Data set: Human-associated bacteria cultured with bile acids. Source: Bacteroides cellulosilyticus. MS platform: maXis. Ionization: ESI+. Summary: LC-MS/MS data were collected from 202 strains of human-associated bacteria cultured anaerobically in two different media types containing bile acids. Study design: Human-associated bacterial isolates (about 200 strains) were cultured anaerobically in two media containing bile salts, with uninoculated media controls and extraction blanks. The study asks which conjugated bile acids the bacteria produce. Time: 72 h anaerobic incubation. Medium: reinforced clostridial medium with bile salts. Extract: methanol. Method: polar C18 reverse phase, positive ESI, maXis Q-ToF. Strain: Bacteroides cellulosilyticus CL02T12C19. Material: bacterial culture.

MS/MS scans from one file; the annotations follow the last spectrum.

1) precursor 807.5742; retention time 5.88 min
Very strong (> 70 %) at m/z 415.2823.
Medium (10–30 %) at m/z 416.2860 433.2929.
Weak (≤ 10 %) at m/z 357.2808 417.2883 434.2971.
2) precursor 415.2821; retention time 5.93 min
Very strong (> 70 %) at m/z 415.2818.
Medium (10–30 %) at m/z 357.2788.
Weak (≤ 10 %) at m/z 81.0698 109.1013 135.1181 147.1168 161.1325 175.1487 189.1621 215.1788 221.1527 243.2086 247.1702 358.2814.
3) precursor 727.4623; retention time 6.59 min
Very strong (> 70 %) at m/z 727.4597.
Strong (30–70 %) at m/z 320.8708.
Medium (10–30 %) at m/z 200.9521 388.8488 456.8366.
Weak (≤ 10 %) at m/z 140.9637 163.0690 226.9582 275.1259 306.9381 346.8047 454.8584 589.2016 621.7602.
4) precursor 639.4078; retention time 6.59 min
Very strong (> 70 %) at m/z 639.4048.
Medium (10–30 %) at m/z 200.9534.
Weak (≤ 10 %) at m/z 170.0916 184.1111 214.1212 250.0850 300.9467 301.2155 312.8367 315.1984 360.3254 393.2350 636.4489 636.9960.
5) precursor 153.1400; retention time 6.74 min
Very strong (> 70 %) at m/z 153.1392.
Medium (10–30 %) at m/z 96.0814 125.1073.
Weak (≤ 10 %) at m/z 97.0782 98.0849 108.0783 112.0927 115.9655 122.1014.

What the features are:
1 (807.5742): The ion is C48H80NaO8+. Class: Steroids and steroid derivatives.
2 (415.2821): The ion is C24H40NaO4+. Class: Steroids and steroid derivatives.
Fragment ions: 81.0698 C6H9+ | 109.1013 C8H13+ | 147.1168 C11H15+ | 161.1325 C12H17+ | 175.1487 C13H19+ | 215.1788 C16H23+ | 247.1702 C16H23O2+ | 415.2818 precursor
3 (727.4623): No confident match or formula.
4 (639.4078): No confident match or formula.
5 (153.1400): The ion is C9H17N2+.
Fragment ions: 96.0814 C6H10N+ loss of C3H7N | 125.1073 C7H13N2+ loss of C2H4 | 153.1392 precursor
